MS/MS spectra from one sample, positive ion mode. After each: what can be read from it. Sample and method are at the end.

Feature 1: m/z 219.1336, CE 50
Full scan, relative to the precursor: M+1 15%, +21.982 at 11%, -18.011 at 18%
60.044[85] C2H6NO+ loss of C7H13NO3
72.081[82] C4H10N+ loss of C5H9NO4
74.060[97] C3H8NO+ loss of C6H11NO3
76.923[44]
86.097[100] C5H12N+ loss of C4H7NO4
186.807[46]
200.100[45]
Identity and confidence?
C9H19N2O4+; most likely C9H18N2O4 as [M+H]+. No structure assigned. Class: Carboxylic acids and derivatives. (p = 0.96). Elutes at 18.2 min.
Chance of each structure for C9H18N2O4 [M+H]+: Leu-Ser, CC(C)CC(N)C(=O)NC(CO)C(=O)O: 0.06; Serylleucine, CC(C)CC(NC(=O)C(N)CO)C(=O)O: 0.05; isoleucylserine, CCC(C)C(N)C(=O)NC(CO)C(=O)O: 0.04; valylthreonine, CC(C)C(N)C(=O)NC(C(=O)O)C(C)O: 0.03; not listed: 0.82

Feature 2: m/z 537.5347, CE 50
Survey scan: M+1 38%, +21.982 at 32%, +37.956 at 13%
64.899[8]
106.954[7]
216.746[7]
281.295[17] C18H37N2+
282.279[100] C18H36NO+
352.278[7]
What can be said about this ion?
Composition C34H69N2O2+; not identified further. (p = 0.96). Elutes at 18.2 min.
Chance of each structure for C34H68N2O2 [M+H]+: N-[2-(hexadecanoylamino)ethyl]hexadecanamide, CCCCCCCCCCCCCCCC(=O)NCCNC(=O)CCCCCCCCCCCCCCC: 0.46; 2-hexyl-N-[2-(2-hexyldecanoylamino)ethyl]decanamide, CCCCCCCCC(CCCCCC)C(=O)NCCNC(=O)C(CCCCCC)CCCCCCCC: 0.06; not listed: 0.48

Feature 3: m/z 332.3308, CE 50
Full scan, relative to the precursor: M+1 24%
58.065[39] C3H8N+
91.054[100] C7H7+
240.268[24] C16H34N+ loss of C7H8
332.331[47] C23H42N+ precursor
Best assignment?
Benzyl-dimethyl-tetradecylammonium, CCCCCCCCCCCCCC[N+](C)(C)Cc1ccccc1 or a close isomer (C23H42N, [M]+). (p = 0.97). Elutes at 18.2 min.
Chance of each structure for C23H42N [M]+: Benzyl-dimethyl-tetradecylammonium, CCCCCCCCCCCCCC[N+](C)(C)Cc1ccccc1: 0.97; not listed: 0.03

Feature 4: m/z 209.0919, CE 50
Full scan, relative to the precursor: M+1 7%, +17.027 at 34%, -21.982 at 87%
52.018[20] C3H2N+ loss of C7H11NO3
70.065[100] C4H8N+ loss of C6H5NO3
84.045[54] C4H6NO+ loss of C6H7NO2
143.892[21]
181.097[25] C9H13N2O2+ loss of CO
Identity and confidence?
Composition C10H13N2O3+; not identified further. Class: Carboxylic acids and derivatives. (p = 0.96). Elutes at 18.2 min.
Chance of each structure for C10H14N2O4 [M+H-H2O]+: PyroGlu-Pro, O=C1CCC(C(=O)N2CCCC2C(=O)O)N1: 0.15; not listed: 0.85

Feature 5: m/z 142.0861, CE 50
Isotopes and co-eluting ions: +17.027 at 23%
70.065[100] C4H8N+ loss of C3H4O2
96.081[35] C6H10N+ loss of CH2O2
118.967[24]
139.902[17]
142.086[70] C7H12NO2+ precursor
Identity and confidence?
Composition C7H12NO2+; not identified further. (p = 1.00). Elutes at 18.3 min.

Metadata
Acquired on: Thermo Orbitrap Exploris 240
This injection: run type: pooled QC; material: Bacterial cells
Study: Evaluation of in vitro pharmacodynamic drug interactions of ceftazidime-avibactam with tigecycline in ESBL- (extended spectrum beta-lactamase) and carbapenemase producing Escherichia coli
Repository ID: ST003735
